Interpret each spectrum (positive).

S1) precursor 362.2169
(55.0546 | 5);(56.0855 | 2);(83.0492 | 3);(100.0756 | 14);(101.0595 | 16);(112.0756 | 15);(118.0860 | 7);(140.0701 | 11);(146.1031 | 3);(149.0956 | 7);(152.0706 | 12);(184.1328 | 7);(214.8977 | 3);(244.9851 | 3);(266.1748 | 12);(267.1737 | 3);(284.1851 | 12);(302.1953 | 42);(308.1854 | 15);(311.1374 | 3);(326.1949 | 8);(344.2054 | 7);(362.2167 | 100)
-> C17H32NO7+; most likely C17H31NO7 as [M+H]+. No structure assigned. tR 157 s.
Annotated peaks: 55.0546 = C4H7+; 83.0492 = C5H7O+; 100.0756 = C5H10NO+; 101.0595 = C5H9O2+; 112.0756 = C6H10NO+; 118.0860 = C5H12NO2+; 140.0701 = C7H10NO2+; 149.0956 = C10H13O+; 152.0706 = C8H10NO2+; 184.1328 = C10H18NO2+ loss of C7H14O5; 266.1748 = C15H24NO3+ loss of C2H8O4; 284.1851 = C15H26NO4+ loss of C2H6O3; 302.1953 = C15H28NO5+ loss of C2H4O2; 308.1854 = C17H26NO4+ loss of 3 H2O; 326.1949 = C17H28NO5+ loss of 2 H2O; 344.2054 = C17H30NO6+ loss of H2O; 362.2167 = precursor

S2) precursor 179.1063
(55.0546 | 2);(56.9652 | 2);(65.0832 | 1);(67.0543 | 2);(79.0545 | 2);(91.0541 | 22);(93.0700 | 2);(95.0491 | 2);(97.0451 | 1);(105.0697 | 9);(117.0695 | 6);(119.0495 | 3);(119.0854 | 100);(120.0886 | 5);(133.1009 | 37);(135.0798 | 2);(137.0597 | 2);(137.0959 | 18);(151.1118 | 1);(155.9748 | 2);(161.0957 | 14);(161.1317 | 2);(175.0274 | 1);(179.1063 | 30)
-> Level 3: related to the [M+H-H2O]+ ion of 3-hydroxy-4,6-nonadienoic acid, CCC=CC=CC(O)CC(=O)O, with +C2H2 (+26.0157 Da). Ion formula C11H15O2+. Probably C2H2 more (two carbons and a double bond); the site is not known. The link is tentative. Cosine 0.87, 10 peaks. tR 161 s.
Annotated peaks: 55.0546 = C4H7+ loss of C7H8O2; 67.0543 = C5H7+ loss of C6H8O2; 79.0545 = C6H7+ loss of C5H8O2; 91.0541 = C7H7+ loss of C4H8O2; 93.0700 = C7H9+ loss of C4H6O2; 95.0491 = C6H7O+ loss of C5H8O; 105.0697 = C8H9+ loss of C3H6O2; 117.0695 = C9H9+ loss of C2H6O2; 119.0854 = C9H11+ loss of C2H4O2; 133.1009 = C10H13+ loss of CH2O2; 135.0798 = C9H11O+ loss of C2H4O; 137.0597 = C8H9O2+ loss of C3H6; 137.0959 = C9H13O+ loss of C2H2O; 161.0957 = C11H13O+ loss of H2O; 179.1063 = precursor

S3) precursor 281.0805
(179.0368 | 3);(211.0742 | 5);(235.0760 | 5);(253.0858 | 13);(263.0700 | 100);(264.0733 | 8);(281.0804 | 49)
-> C17H13O4+; most likely C17H12O4 as [M+H]+. No structure assigned. tR 154 s.
Annotated peaks: 211.0742 = C14H11O2+ loss of C3H2O2; 235.0760 = C16H11O2+ loss of CH2O2; 253.0858 = C16H13O3+ loss of CO; 263.0700 = C17H11O3+ loss of H2O; 281.0804 = precursor

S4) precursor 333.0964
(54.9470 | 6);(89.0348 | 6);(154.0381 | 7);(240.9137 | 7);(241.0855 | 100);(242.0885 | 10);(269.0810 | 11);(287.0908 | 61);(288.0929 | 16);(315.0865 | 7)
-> C17H17O7+; most likely C17H16O7 as [M+H]+. No structure assigned. tR 156 s.
Annotated peaks: 241.0855 = C15H13O3+ loss of C2H4O4; 269.0810 = C16H13O4+ loss of CH2O2 + H2O; 287.0908 = C16H15O5+ loss of CH2O2; 315.0865 = C17H15O6+ loss of H2O

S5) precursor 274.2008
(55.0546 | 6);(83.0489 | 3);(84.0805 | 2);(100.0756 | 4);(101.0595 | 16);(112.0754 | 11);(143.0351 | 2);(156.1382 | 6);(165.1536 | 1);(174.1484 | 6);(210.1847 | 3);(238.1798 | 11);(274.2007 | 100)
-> Composition C14H28NO4+; not identified further. tR 161 s.
Annotated peaks: 55.0546 = C4H7+; 83.0489 = C5H7O+ loss of C9H21NO3; 84.0805 = C5H10N+ loss of C9H18O4; 100.0756 = C5H10NO+ loss of C9H18O3; 101.0595 = C5H9O2+ loss of C9H19NO2; 112.0754 = C6H10NO+ loss of C8H18O3; 156.1382 = C9H18NO+ loss of C5H10O3; 174.1484 = C9H20NO2+ loss of C5H8O2; 210.1847 = C13H24NO+ loss of CH2O2 + H2O; 238.1798 = C14H24NO2+ loss of 2 H2O; 274.2007 = precursor

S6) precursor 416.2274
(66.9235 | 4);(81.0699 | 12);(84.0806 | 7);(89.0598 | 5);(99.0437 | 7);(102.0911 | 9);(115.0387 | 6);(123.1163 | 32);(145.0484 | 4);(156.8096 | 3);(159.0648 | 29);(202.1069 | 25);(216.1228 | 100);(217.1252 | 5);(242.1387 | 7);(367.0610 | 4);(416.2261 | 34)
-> Composition C20H34NO8+; not identified further. tR 156 s.
Annotated peaks: 81.0699 = C6H9+; 84.0806 = C5H10N+; 89.0598 = C4H9O2+; 99.0437 = C5H7O2+; 102.0911 = C5H12NO+; 115.0387 = C5H7O3+; 123.1163 = C9H15+; 145.0484 = C6H9O4+; 159.0648 = C7H11O4+; 202.1069 = C9H16NO4+; 216.1228 = C10H18NO4+; 242.1387 = C12H20NO4+ loss of C8H14O4; 416.2261 = precursor

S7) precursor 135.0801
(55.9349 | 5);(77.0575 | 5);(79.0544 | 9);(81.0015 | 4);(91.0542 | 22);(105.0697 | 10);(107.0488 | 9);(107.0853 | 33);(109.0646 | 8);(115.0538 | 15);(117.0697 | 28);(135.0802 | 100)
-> Composition C9H11O+; not identified further. tR 137 s.
Annotated peaks: 79.0544 = C6H7+ loss of C3H4O; 91.0542 = C7H7+ loss of C2H4O; 105.0697 = C8H9+ loss of CH2O; 107.0488 = C7H7O+ loss of C2H4; 107.0853 = C8H11+ loss of CO; 109.0646 = C7H9O+ loss of C2H2; 117.0697 = C9H9+ loss of H2O; 135.0802 = precursor

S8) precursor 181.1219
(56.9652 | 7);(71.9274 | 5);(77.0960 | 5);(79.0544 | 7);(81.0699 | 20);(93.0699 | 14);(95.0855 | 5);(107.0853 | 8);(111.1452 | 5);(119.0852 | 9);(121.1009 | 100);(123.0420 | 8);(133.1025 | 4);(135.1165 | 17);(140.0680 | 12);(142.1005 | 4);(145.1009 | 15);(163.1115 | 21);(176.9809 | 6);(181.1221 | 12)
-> Composition C11H17O2+; not identified further. tR 159 s.
Annotated peaks: 79.0544 = C6H7+ loss of C5H10O2; 81.0699 = C6H9+ loss of C5H8O2; 93.0699 = C7H9+ loss of C4H8O2; 95.0855 = C7H11+ loss of C4H6O2; 107.0853 = C8H11+ loss of C3H6O2; 119.0852 = C9H11+ loss of C2H6O2; 121.1009 = C9H13+ loss of C2H4O2; 135.1165 = C10H15+ loss of CH2O2; 145.1009 = C11H13+ loss of 2 H2O; 163.1115 = C11H15O+ loss of H2O; 181.1221 = precursor

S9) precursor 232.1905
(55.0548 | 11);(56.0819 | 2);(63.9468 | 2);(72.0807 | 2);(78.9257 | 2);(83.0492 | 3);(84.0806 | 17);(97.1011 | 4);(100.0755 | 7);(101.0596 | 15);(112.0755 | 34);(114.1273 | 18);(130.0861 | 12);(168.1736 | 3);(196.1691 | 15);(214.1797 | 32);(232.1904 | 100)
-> C12H26NO3+; most likely C12H25NO3 as [M+H]+. No structure assigned. tR 156 s.
Annotated peaks: 55.0548 = C4H7+ loss of C8H19NO3; 72.0807 = C4H10N+ loss of C8H16O3; 83.0492 = C5H7O+ loss of C7H19NO2; 84.0806 = C5H10N+ loss of C7H16O3; 97.1011 = C7H13+ loss of C5H13NO3; 100.0755 = C5H10NO+ loss of C7H16O2; 101.0596 = C5H9O2+ loss of C7H17NO; 112.0755 = C6H10NO+ loss of C6H16O2; 114.1273 = C7H16N+ loss of C5H10O3; 130.0861 = C6H12NO2+ loss of C6H14O; 168.1736 = C11H22N+ loss of CH2O2 + H2O; 196.1691 = C12H22NO+ loss of 2 H2O; 214.1797 = C12H24NO2+ loss of H2O; 232.1904 = precursor

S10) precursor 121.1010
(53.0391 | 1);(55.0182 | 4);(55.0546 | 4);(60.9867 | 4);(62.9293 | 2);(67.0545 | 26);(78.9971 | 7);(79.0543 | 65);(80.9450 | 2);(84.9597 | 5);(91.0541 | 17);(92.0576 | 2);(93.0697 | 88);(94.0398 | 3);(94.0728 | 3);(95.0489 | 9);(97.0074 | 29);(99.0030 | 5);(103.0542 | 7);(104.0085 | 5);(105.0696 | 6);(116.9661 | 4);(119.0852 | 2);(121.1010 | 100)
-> Composition C9H13+; not identified further. tR 159 s.
Annotated peaks: 55.0546 = C4H7+ loss of C5H6; 67.0545 = C5H7+ loss of C4H6; 79.0543 = C6H7+ loss of C3H6; 91.0541 = C7H7+ loss of C2H6; 93.0697 = C7H9+ loss of C2H4; 105.0696 = C8H9+ loss of CH4; 121.1010 = precursor

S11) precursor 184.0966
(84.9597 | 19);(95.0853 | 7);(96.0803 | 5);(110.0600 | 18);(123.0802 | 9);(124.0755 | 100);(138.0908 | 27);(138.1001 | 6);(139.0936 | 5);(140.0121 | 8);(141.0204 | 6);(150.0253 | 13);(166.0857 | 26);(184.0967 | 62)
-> C9H14NO3+; most likely C9H13NO3 as [M+H]+. No structure assigned. tR 142 s.
Annotated peaks: 95.0853 = C7H11+ loss of C2H3NO3; 96.0803 = C6H10N+ loss of C3H4O3; 110.0600 = C6H8NO+ loss of C3H6O2; 123.0802 = C8H11O+ loss of CH3NO2; 124.0755 = C7H10NO+ loss of C2H4O2; 138.0908 = C8H12NO+ loss of CH2O2; 166.0857 = C9H12NO2+ loss of H2O; 184.0967 = precursor
Chance of each structure for C9H13NO3 [M+H]+: CC1(C)OC(=O)C2C(=O)NCCC21, p=0.07; O=C(O)CC12CCCN1C(=O)CC2 (in silico), p=0.04; other, p=0.89

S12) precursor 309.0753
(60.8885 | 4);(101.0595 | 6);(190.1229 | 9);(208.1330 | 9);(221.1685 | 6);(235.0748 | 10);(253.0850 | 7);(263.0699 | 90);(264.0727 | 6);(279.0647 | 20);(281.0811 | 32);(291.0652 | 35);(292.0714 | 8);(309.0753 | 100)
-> Composition C18H13O5+; not identified further. tR 154 s.
Annotated peaks: 235.0748 = C16H11O2+ loss of C2H2O3; 253.0850 = C16H13O3+ loss of C2O2; 263.0699 = C17H11O3+ loss of CH2O2; 279.0647 = C17H11O4+ loss of CH2O; 281.0811 = C17H13O4+ loss of CO; 291.0652 = C18H11O4+ loss of H2O; 309.0753 = precursor

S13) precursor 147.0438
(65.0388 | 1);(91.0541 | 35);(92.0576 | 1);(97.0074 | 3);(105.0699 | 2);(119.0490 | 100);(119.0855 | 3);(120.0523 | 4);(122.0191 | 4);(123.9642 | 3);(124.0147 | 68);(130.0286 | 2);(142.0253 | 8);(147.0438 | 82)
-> Composition C9H7O2+; not identified further. tR 153 s.
Annotated peaks: 91.0541 = C7H7+ loss of C2O2; 119.0490 = C8H7O+ loss of CO; 147.0438 = precursor

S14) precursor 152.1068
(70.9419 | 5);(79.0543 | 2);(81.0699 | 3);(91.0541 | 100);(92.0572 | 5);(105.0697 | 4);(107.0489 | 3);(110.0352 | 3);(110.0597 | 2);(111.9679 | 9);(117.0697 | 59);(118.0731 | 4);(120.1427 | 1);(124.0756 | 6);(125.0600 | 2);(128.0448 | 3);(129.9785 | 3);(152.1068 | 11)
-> Composition C9H14NO+; not identified further. tR 35 s.
Annotated peaks: 91.0541 = C7H7+ loss of C2H7NO; 105.0697 = C8H9+ loss of CH5NO; 117.0697 = C9H9+ loss of H2O + NH3; 124.0756 = C7H10NO+ loss of C2H4; 152.1068 = precursor

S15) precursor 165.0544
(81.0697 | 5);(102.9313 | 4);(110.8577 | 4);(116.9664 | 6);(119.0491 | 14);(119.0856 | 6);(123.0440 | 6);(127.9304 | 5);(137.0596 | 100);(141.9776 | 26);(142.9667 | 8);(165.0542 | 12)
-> Composition C9H9O3+; not identified further. tR 115 s.
Annotated peaks: 81.0697 = C6H9+ loss of C3O3; 119.0491 = C8H7O+ loss of CH2O2; 123.0440 = C7H7O2+ loss of C2H2O; 137.0596 = C8H9O2+ loss of CO; 165.0542 = precursor

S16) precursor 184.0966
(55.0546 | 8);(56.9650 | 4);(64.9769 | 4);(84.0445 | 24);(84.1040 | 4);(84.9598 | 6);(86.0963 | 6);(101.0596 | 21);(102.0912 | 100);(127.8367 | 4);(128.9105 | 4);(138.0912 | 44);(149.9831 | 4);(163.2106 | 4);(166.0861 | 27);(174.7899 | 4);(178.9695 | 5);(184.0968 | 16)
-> Composition C9H14NO3+; not identified further. tR 34 s.
Annotated peaks: 55.0546 = C4H7+ loss of C5H7NO3; 84.0445 = C4H6NO+ loss of C5H8O2; 86.0963 = C5H12N+ loss of C4H2O3; 101.0596 = C5H9O2+ loss of C4H5NO; 102.0912 = C5H12NO+ loss of C4H2O2; 138.0912 = C8H12NO+ loss of CH2O2; 166.0861 = C9H12NO2+ loss of H2O; 184.0968 = precursor

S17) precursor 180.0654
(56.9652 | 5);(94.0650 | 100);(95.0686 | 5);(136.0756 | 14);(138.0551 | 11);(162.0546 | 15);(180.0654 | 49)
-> 4-Acetamidobenzoic acid, CC(=O)Nc1ccc(C(=O)O)cc1; C9H9NO3, [M+H]+. No standard was run. tR 118 s.
Annotated peaks: 94.0650 = C6H8N+ loss of C3H2O3; 136.0756 = C8H10NO+ loss of CO2; 138.0551 = C7H8NO2+ loss of C2H2O; 162.0546 = C9H8NO2+ loss of H2O; 180.0654 = precursor
Chance of each structure for C9H9NO3 [M+H]+: 4-Acetamidobenzoic acid, CC(=O)Nc1ccc(C(=O)O)cc1, p=0.92; other, p=0.08

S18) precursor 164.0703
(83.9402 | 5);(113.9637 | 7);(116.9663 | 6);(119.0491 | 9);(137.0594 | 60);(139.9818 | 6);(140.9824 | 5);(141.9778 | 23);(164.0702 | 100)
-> Composition C9H10NO2+; not identified further. tR 116 s.
Annotated peaks: 119.0491 = C8H7O+ loss of CH3NO; 137.0594 = C8H9O2+ loss of HCN; 164.0702 = precursor

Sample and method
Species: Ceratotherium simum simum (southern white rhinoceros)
MS platform: Q Exactive
Preparation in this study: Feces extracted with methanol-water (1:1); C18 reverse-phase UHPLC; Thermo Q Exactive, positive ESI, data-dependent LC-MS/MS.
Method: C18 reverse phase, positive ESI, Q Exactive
Extract: methanol-water (1:1)
Setting: zoo
Sex: female
Latitude and longitude as deposited: 32.88 N, 117.23 W
Health: healthy
Material: feces
Data set: SD Zoo - Rhino fecal samples 2019
Keywords: Rhino, fecal
